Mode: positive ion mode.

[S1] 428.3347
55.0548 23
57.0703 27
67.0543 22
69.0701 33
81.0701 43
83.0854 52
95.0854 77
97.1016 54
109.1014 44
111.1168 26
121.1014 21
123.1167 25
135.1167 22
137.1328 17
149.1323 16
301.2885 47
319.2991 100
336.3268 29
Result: Ion formula C24H46NO5+; adduct and structure open. Eluted at 585 s.
Peaks:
- 336.3268 C22H42NO+
- 319.2991 C22H39O+
- 301.2885 C22H37+
- 149.1323 C11H17+
- 137.1328 C10H17+
- 135.1167 C10H15+
- 123.1167 C9H15+
- 121.1014 C9H13+
- 111.1168 C8H15+
- 109.1014 C8H13+
- 97.1016 C7H13+
- 95.0854 C7H11+
- 83.0854 C6H11+
- 81.0701 C6H9+
- 69.0701 C5H9+
- 67.0543 C5H7+
- 57.0703 C4H9+
- 55.0548 C4H7+

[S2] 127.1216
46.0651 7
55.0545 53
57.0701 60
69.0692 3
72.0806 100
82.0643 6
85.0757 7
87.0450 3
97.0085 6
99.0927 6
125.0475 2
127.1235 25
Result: Likely formula C7H14N2 ([M+H]+, ion C7H15N2+). Eluted at 509 s.
Ranked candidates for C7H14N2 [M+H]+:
- N'-butyl-N-ethylmethanediimine, CCCCN=C=NCC (6%)
- CCN=C=NCC(C)C (in silico) (6%)
- N-butan-2-ylidene-N'-ethylmethanimidamide, CCN=CN=C(C)CC (3%)
- N'-tert-butyl-N-ethylmethanediimine, CCN=C=NC(C)(C)C (3%)
- something else (82%)
Peaks:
- 127.1235 C7H15N2+ precursor
- 99.0927 C5H11N2+
- 85.0757 C4H9N2+
- 82.0643 C5H8N+
- 72.0806 C4H10N+
- 57.0701 C4H9+
- 55.0545 C4H7+
- 46.0651 C2H8N+

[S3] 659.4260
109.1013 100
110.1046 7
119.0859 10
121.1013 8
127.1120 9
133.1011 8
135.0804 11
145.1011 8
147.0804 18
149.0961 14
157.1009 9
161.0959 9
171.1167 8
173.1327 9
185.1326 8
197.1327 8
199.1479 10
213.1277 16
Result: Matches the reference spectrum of Fucoxanthin. Formula C42H58O6, ion [M+H]+, structure CC(=O)OC1CC(C)(C)C(=C=CC(C)=CC=CC(C)=CC=CC=C(C)C=CC=C(C)C(=O)CC23OC2(C)CC(O)CC3(C)C)C(C)(O)C1. Eluted at 595 s.
Peaks:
- 213.1277 C15H17O+
- 199.1479 C15H19+
- 197.1327 C15H17+
- 185.1326 C14H17+
- 173.1327 C13H17+
- 171.1167 C13H15+
- 161.0959 C11H13O+
- 157.1009 C12H13+
- 149.0961 C10H13O+
- 147.0804 C10H11O+
- 145.1011 C11H13+
- 135.0804 C9H11O+
- 133.1011 C10H13+
- 127.1120 C8H15O+
- 121.1013 C9H13+
- 119.0859 C9H11+
- 109.1013 C8H13+

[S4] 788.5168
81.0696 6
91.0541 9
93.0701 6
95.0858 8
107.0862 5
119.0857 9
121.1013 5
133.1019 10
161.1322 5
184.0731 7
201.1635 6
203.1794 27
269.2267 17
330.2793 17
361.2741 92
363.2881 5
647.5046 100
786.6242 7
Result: Ion formula C45H75NO8P+; adduct and structure open. Eluted at 667 s.
Peaks:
- 647.5046 C43H67O4+
- 363.2881 C23H39O3+
- 361.2741 C23H37O3+
- 330.2793 C22H36NO+
- 269.2267 C20H29+
- 203.1794 C15H23+
- 201.1635 C15H21+
- 184.0731 C5H15NO4P+
- 161.1322 C12H17+
- 133.1019 C10H13+
- 121.1013 C9H13+
- 119.0857 C9H11+
- 107.0862 C8H11+
- 95.0858 C7H11+
- 93.0701 C7H9+
- 91.0541 C7H7+
- 81.0696 C6H9+

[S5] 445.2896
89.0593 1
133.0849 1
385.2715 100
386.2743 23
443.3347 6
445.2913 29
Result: Likely formula C25H42O5 ([M+Na]+, ion C25H42NaO5+). Eluted at 546 s.
Peaks:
- 445.2913 C25H42NaO5+ precursor
- 385.2715 C23H38NaO3+

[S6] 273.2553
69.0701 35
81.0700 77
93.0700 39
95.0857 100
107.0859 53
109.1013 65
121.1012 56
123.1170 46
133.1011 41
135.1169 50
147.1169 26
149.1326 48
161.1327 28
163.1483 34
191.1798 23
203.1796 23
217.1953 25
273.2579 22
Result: Ion formula C20H33+; adduct and structure open. Eluted at 573 s.
Peaks:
- 273.2579 C20H33+ precursor
- 217.1953 C16H25+
- 203.1796 C15H23+
- 191.1798 C14H23+
- 163.1483 C12H19+
- 161.1327 C12H17+
- 149.1326 C11H17+
- 147.1169 C11H15+
- 135.1169 C10H15+
- 133.1011 C10H13+
- 123.1170 C9H15+
- 121.1012 C9H13+
- 109.1013 C8H13+
- 107.0859 C8H11+
- 95.0857 C7H11+
- 93.0700 C7H9+
- 81.0700 C6H9+
- 69.0701 C5H9+

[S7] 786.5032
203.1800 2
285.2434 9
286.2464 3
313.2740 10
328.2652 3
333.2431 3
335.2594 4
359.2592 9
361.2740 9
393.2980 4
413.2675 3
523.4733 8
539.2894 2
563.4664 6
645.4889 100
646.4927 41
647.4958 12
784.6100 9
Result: [M+H]+ of PE 40:9, C45H72NO8P (rule-based lipid annotation). Eluted at 654 s.
Peaks:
- 645.4889 C43H65O4+
- 563.4664 C35H63O5+
- 523.4733 C33H63O4+
- 361.2740 C23H37O3+
- 359.2592 C23H35O3+
- 335.2594 C21H35O3+
- 313.2740 C19H37O3+
- 285.2434 C17H33O3+

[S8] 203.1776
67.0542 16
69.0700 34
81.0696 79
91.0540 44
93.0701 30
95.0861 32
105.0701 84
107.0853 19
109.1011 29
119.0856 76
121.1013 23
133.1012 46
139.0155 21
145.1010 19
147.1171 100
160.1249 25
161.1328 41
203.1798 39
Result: Ion formula C15H23+; adduct and structure open. Eluted at 511 s.
Peaks:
- 203.1798 C15H23+ precursor
- 161.1328 C12H17+
- 160.1249 C12H16+•
- 147.1171 C11H15+
- 145.1010 C11H13+
- 133.1012 C10H13+
- 121.1013 C9H13+
- 119.0856 C9H11+
- 109.1011 C8H13+
- 107.0853 C8H11+
- 105.0701 C8H9+
- 95.0861 C7H11+
- 93.0701 C7H9+
- 91.0540 C7H7+
- 81.0696 C6H9+
- 69.0700 C5H9+
- 67.0542 C5H7+

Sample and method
Organism: Taonia atomaria
MS platform: LCMS-qTOF
Preparation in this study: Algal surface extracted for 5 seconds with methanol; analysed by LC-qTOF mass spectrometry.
Sample metadata: material: algal surface extract; extract: methanol, 5 s surface rinse
Study: Taonia atomaria COHESION project surface extract
